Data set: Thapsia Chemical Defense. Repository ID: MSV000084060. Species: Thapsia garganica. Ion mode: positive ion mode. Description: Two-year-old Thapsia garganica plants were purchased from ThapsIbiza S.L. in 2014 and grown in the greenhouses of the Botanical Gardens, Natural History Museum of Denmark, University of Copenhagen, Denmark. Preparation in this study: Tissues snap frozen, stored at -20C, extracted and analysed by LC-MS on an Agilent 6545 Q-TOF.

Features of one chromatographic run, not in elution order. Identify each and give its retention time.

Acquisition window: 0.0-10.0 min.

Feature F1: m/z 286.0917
(125.041,6)  (124.081,3)  (124.039,100)[C6H6NO2+ (loss of C6H10O5)]  (109.028,5)[C6H5O2+ (loss of C6H11NO5)]  (97.028,14)[C5H5O2+ (loss of C7H11NO5)]  (85.027,2)  (80.049,38)[C5H6N+]  (79.036,5)  (78.033,37)[C5H4N+]  (73.028,6)[C3H5O2+]  (71.046,2)  (70.027,7)  (69.031,6)  (62.059,5)[C2H8NO+]  (61.028,12)[C2H5O2+]  (57.034,6)[C3H5O+]  (45.032,2)  (43.018,12)[C2H3O+]  (41.039,9)[C3H5+]
Assignment: Ion formula C12H16NO7+; adduct and structure open. Eluted at 0.53 min.
Ranked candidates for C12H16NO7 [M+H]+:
  N-Glucosylnicotinate, O=C(O)c1ccc[n+](C2OC(CO)C(O)C(O)C2O)c1 16%
  not listed 84%

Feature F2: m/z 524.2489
(209.080,4)[C11H13O4+]  (199.096,15)[C10H15O4+]  (171.101,29)[C9H15O3+]  (84.051,2)  (83.093,3)  (83.049,100)[C5H7O+]  (55.054,18)[C4H7+]
Assignment: Likely formula C26H34O10 ([M+NH4]+, ion C26H38NO10+). Likely class: Benzodioxoles. Eluted at 3.35 min.
Ranked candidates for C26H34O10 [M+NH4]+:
  Neohelmanthicin A, CC=C(C)C(=O)OC(c1cc(OC)c2c(c1)OCO2)C(C)OC(=O)C(C)(O)C(C)OC(=O)C(C)=CC 42%
  not listed 58%

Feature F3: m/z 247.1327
(187.954,7)  (187.111,6)[C13H15O+ (loss of C2H4O2)]  (183.116,90)[C14H15+ (loss of CH2O2 + H2O)]  (173.131,19)  (171.118,11)  (171.079,12)[C12H11O+ (loss of C3H8O2)]  (168.093,83)[C13H12+•]  (164.944,13)  (162.099,10)  (159.115,24)  (159.079,8)[C11H11O+ (loss of C4H8O2)]  (158.107,29)  (156.092,45)  (155.085,26)[C12H11+ (loss of C3H8O3)]  (152.059,8)  (145.101,100)[C11H13+ (loss of C4H6O3)]  (144.087,10)  (143.085,22)[C11H11+ (loss of C4H8O3)]  (133.101,20)[C10H13+ (loss of C5H6O3)]  (131.084,62)  (130.075,7)  (129.068,10)  (119.084,11)[C9H11+ (loss of C6H8O3)]  (109.064,6)[C7H9O+ (loss of C8H10O2)]  (107.085,25)[C8H11+ (loss of C7H8O3)]  (106.073,8)  (105.069,23)[C8H9+ (loss of C7H10O3)]  (99.045,13)[C5H7O2+ (loss of C10H12O)]  (93.070,38)[C7H9+ (loss of C8H10O3)]  (92.049,6)  (91.053,15)[C7H7+ (loss of C8H12O3)]  (53.037,8)[C4H5+ (loss of C11H14O3)]  (51.022,9)[C4H3+ (loss of C11H16O3)]  (44.049,9)  (43.055,6)  (43.017,14)[C2H3O+]
Assignment: Ion formula C15H19O3+; adduct and structure open. Eluted at 0.93 min.

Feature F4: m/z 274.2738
(158.117,2)  (147.063,6)  (122.985,4)  (102.091,5)[C5H12NO+ (loss of C11H24O)]  (98.976,5)  (93.032,7)  (88.075,26)[C4H10NO+ (loss of C12H26O)]  (86.059,2)  (85.118,3)  (85.100,14)[C6H13+ (loss of C10H23NO2)]  (84.957,4)  (70.064,49)[C4H8N+]  (60.042,4)  (58.068,16)  (57.069,83)[C4H9+]  (56.913,2)  (55.054,23)[C4H7+]  (53.039,10)[C4H5+]  (45.033,6)[C2H5O+]  (44.049,32)[C2H6N+]  (43.054,100)[C3H7+]  (42.032,5)  (41.038,33)[C3H5+]
Assignment: Ion formula C16H36NO2+; adduct and structure open. Eluted at 1.59 min.
Ranked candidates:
  Lauryldiethanolamine, CCCCCCCCCCCCN(CCO)CCO as [M+H]+ 37%
  Palmitic acid, CCCCCCCCCCCCCCCC(=O)O as [M+NH4]+ 12%
  not listed 51%

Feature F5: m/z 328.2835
(328.285,95)[precursor]  (310.274,11)[C19H36NO2+ (loss of H2O)]  (298.272,6)[C18H36NO2+ (loss of CH2O)]  (297.126,3)  (292.262,5)[C19H34NO+ (loss of 2 H2O)]  (287.053,3)  (280.259,3)  (275.772,5)  (264.065,3)  (215.082,5)  (100.074,3)  (81.069,5)[C6H9+]  (74.103,4)  (74.060,100)[C3H8NO+]
Assignment: Ion formula C19H38NO3+; adduct and structure open. Eluted at 1.75 min.

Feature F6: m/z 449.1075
(449.106,69)[precursor]  (413.221,8)  (389.044,4)  (385.154,3)  (375.080,3)  (301.013,5)  (288.058,10)  (287.184,6)  (287.143,7)  (287.055,100)[C15H11O6+ (loss of C6H10O5)]  (259.315,2)  (259.204,6)  (143.057,9)
Assignment: Ion formula C21H21O11+; adduct and structure open. Likely class: Flavonoids. Eluted at 1.47 min.

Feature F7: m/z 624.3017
(547.252,4)[C29H39O10+ (loss of C2H7NO2)]  (507.327,3)  (507.223,35)[C26H35O10+ (loss of C5H11NO2)]  (448.701,3)  (448.203,6)  (447.201,100)[C24H31O8+ (loss of C7H15NO4)]  (359.180,6)  (359.148,12)[C20H23O6+]  (358.172,4)  (347.147,9)[C19H23O6+]  (333.133,2)  (319.154,7)[C18H23O5+]  (277.106,2)  (270.125,2)  (259.133,2)  (259.096,10)[C15H15O4+]  (231.100,6)[C14H15O3+]  (213.088,3)  (199.072,4)  (189.093,2)  (143.084,8)[C11H11+]  (83.049,24)[C5H7O+]
Assignment: Likely formula C31H42O12 ([M+NH4]+, ion C31H46NO12+). Likely class: Carboxylic acids and derivatives. Eluted at 3.13 min.
Ranked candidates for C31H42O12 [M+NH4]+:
  CC=C(C)C(=O)OC1C(C)=C2C(C1OC(=O)C(C)=CC)C(C)(OC(C)=O)CC(OC(=O)CCC)C1(O)C2OC(=O)C1(C)O 19%
  CC=C(C)C(=O)OC1C(C)=C2C(C1OC(=O)C=C(C)C)C(C)(OC(C)=O)CC(OC(=O)CCC)C1(O)C2OC(=O)C1(C)O (in silico) 6%
  not listed 75%

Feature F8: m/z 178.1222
(178.123,62)[precursor]  (162.091,12)[C10H12NO+ (loss of CH4)]  (160.111,8)[C11H14N+ (loss of H2O)]  (134.156,3)  (134.096,100)[C9H12N+ (loss of C2H4O)]  (132.987,3)  (132.080,4)[C9H10N+ (loss of C2H6O)]  (119.073,12)[C8H9N+•]  (119.047,3)  (118.064,22)[C8H8N+ (loss of C3H8O)]  (117.069,6)[C9H9+ (loss of C2H7NO)]  (91.054,4)[C7H7+ (loss of C4H9NO)]  (88.997,2)  (58.064,2)  (45.033,18)[C2H5O+ (loss of C9H11N)]
Assignment: Likely formula C11H15NO ([M+H]+, ion C11H16NO+). Eluted at 0.57 min.

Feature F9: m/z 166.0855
(120.081,11)[C8H10N+ (loss of CH2O2)]  (118.063,3)  (103.054,55)[C8H7+ (loss of CH5NO2)]  (102.047,2)  (93.069,3)  (93.057,3)  (91.054,31)[C7H7+ (loss of C2H5NO2)]  (79.053,9)[C6H7+ (loss of C3H5NO2)]  (77.083,3)  (77.038,100)[C6H5+ (loss of C3H7NO2)]  (65.037,2)  (51.022,12)[C4H3+ (loss of C5H9NO2)]
Assignment: Likely formula C9H11NO2 ([M+H]+, ion C9H12NO2+). Eluted at 0.58 min.
Ranked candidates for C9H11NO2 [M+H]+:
  Phenylalanine, NC(Cc1ccccc1)C(=O)O 30%
  not listed 70%

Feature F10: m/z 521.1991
(521.198,100)[precursor]  (491.068,1)  (489.147,3)  (478.219,2)  (477.209,16)[C23H34NaO9+ (loss of CO2)]  (459.197,5)[C23H32NaO8+ (loss of CH2O3)]  (435.193,2)  (419.004,3)  (389.191,3)[C20H30NaO6+ (loss of C4H4O5)]  (331.047,1)  (330.111,2)  (291.228,1)  (290.948,1)  (290.180,2)  (289.136,1)  (289.052,36)[C9H14NaO9+]  (273.146,8)  (273.076,4)[C15H13O5+]  (267.027,3)  (255.137,7)[C17H19O2+]  (245.057,1)  (203.052,2)[C6H12NaO6+]  (177.814,2)  (115.037,5)[C3H8NaO3+]  (69.034,1)
Assignment: Likely formula C24H34O11 ([M+Na]+, ion C24H34NaO11+). Eluted at 1.57 min.

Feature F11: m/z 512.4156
(512.416,100)[precursor]  (496.405,3)  (495.389,14)[C26H55O8+ (loss of NH3)]  (337.200,3)  (328.204,6)  (327.200,99)[C14H31O8+ (loss of C12H27N)]  (283.177,4)  (247.121,4)  (245.117,18)  (178.114,3)  (177.110,4)  (133.086,10)[C6H13O3+]  (89.059,3)  (45.033,3)
Assignment: Likely formula C26H54O8 ([M+NH4]+, ion C26H58NO8+). Likely class: Organooxygen compounds. Eluted at 3.47 min.
Ranked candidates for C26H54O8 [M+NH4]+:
  Dodecylheptaglycol, CCCCCCCCCCCCOCCOCCOCCOCCOCCOCCOCCO 18%
  CCCCCCCCCCC(C)OCCOCCOCCOCCOCCOCCOCCO (in silico) 7%
  CCCCCCCC(CCCC)OCCOCCOCCOCCOCCOCCOCCO 6%
  not listed 69%

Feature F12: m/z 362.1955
(234.104,29)[C17H14O+•]  (221.133,29)[C17H17+ (loss of C3H11NO5)]  (211.148,41)[C16H19+ (loss of C4H9NO5)]  (211.110,23)[C15H15O+ (loss of C5H13NO4)]  (209.098,49)  (206.106,45)  (197.132,91)[C15H17+ (loss of C5H11NO5)]  (197.097,62)[C14H13O+ (loss of C6H15NO4)]  (196.123,49)[C15H16+•]  (195.113,25)  (193.099,24)[C15H13+ (loss of C5H15NO5)]  (183.117,81)[C14H15+ (loss of C6H13NO5)]  (183.079,100)[C13H11O+ (loss of C7H17NO4)]  (182.111,44)  (181.098,34)  (180.093,40)[C14H12+•]  (179.086,36)[C14H11+ (loss of C6H17NO5)]  (173.131,30)  (171.117,39)[C13H15+ (loss of C7H13NO5)]  (169.101,74)[C13H13+ (loss of C7H15NO5)]  (159.117,31)[C12H15+]  (157.101,56)[C12H13+]  (156.093,31)[C12H12+•]  (155.083,55)  (145.101,42)[C11H13+]  (144.091,30)  (143.085,81)[C11H11+]  (142.078,29)[C11H10+•]  (121.102,49)[C9H13+]  (119.087,29)  (105.070,41)[C8H9+]  (93.069,27)[C7H9+]  (91.053,56)  (81.070,62)[C6H9+]  (79.053,35)[C6H7+]  (67.053,30)[C5H7+]
Assignment: Ion formula C20H28NO5+; adduct and structure open. Eluted at 2.53 min.
Ranked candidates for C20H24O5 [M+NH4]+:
  CC1CCC2(C)C3(C)CCC2(OC3=O)C12CC(c1ccoc1)OC2=O 7%
  C=C1CC23CC1CCC2C12CC4OC4C(C)(C(=O)O1)C2C3C(=O)OC 4%
  not listed 89%

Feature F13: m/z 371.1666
(371.167,100)[precursor]  (351.063,1)  (318.118,1)  (302.100,1)  (290.941,1)  (250.153,1)  (209.153,1)[C13H21O2+ (loss of C3H7NaO6)]  (203.125,1)  (203.053,23)  (201.037,11)[C6H10NaO6+ (loss of C10H18O2)]  (195.088,1)  (192.147,1)  (191.104,3)[C10H16NaO2+ (loss of C6H12O6)]  (177.056,1)  (157.101,1)[C12H13+]  (123.115,1)  (89.059,1)
Assignment: Likely formula C16H28O8 ([M+Na]+, ion C16H28NaO8+). Eluted at 1.43 min.

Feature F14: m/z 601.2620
(601.256,18)[precursor]  (541.242,41)  (501.205,9)[C25H34NaO9+ (loss of C5H8O2)]  (489.698,4)  (453.187,7)[C24H30NaO7+ (loss of C6H12O4)]  (441.189,62)  (423.177,33)[C23H28NaO6+ (loss of C7H14O5)]  (416.254,17)  (403.110,8)  (353.133,28)[C19H22NaO5+]  (342.141,10)  (341.135,100)  (335.123,8)[C19H20NaO4+]  (325.139,5)[C18H22NaO4+]  (313.145,12)[C19H21O4+]  (301.142,5)  (287.128,7)[C17H19O4+]  (277.142,6)  (254.083,6)  (253.082,62)[C14H14NaO3+]  (243.102,8)[C15H15O3+]  (232.104,7)  (231.101,34)[C14H15O3+]  (222.137,7)  (215.130,4)  (213.088,15)[C12H14NaO2+]  (203.105,14)  (185.094,6)  (178.114,8)  (173.058,5)[C11H9O2+]  (171.080,26)[C12H11O+]  (170.070,7)  (133.086,14)[C6H13O3+]  (89.059,8)[C4H9O2+]  (83.049,14)[C5H7O+]  (45.032,12)[C2H5O+]
Assignment: Likely formula C30H42O11 ([M+Na]+, ion C30H42NaO11+). Eluted at 3.35 min.

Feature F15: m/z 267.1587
(267.156,2)[precursor]  (249.148,3)  (231.137,18)[C15H19O2+ (loss of 2 H2O)]  (213.128,4)[C15H17O+ (loss of 3 H2O)]  (203.143,8)[C14H19O+ (loss of CH2O2 + H2O)]  (185.133,16)[C14H17+ (loss of CH6O4)]  (161.130,2)  (160.130,3)  (159.117,12)[C12H15+ (loss of C3H8O4)]  (157.165,3)  (157.101,100)[C12H13+ (loss of C3H10O4)]  (141.067,2)  (131.087,2)  (117.068,3)  (97.100,3)
Assignment: Likely formula C15H22O4 ([M+H]+, ion C15H23O4+). Eluted at 1.41 min.

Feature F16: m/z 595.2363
(595.234,58)[precursor]  (536.217,3)  (535.310,2)  (535.214,100)[C25H36NaO11+ (loss of C2H4O2)]  (447.268,3)  (447.163,85)[C21H28NaO9+ (loss of C6H12O4)]  (429.152,7)[C21H26NaO8+ (loss of C6H14O5)]  (355.151,7)[C19H24NaO5+]  (267.098,6)[C15H16NaO3+]  (249.088,24)[C15H14NaO2+]  (203.052,38)[C6H12NaO6+]  (111.042,13)[C4H8NaO2+]  (111.004,7)[C3H4NaO3+]
Assignment: Likely formula C27H40O13 ([M+Na]+, ion C27H40NaO13+). Likely class: Prenol lipids. Eluted at 1.49 min.

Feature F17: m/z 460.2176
(365.041,2)  (276.960,2)  (263.206,2)  (263.127,100)[C15H19O4+ (loss of C6H15NO6)]  (245.116,17)[C15H17O3+]  (227.105,7)[C15H15O2+]  (219.136,4)  (219.100,6)[C13H15O3+]  (217.123,3)  (199.112,4)  (189.091,11)[C12H13O2+]  (185.098,2)  (180.085,2)  (171.116,5)[C13H15+]  (171.079,19)[C12H11O+]  (161.096,6)[C11H13O+]  (147.082,3)  (145.101,13)[C11H13+]  (143.086,3)  (109.064,5)[C7H9O+]  (101.022,4)  (45.032,2)
Assignment: Likely formula C21H30O10 ([M+NH4]+, ion C21H34NO10+). Eluted at 0.84 min.
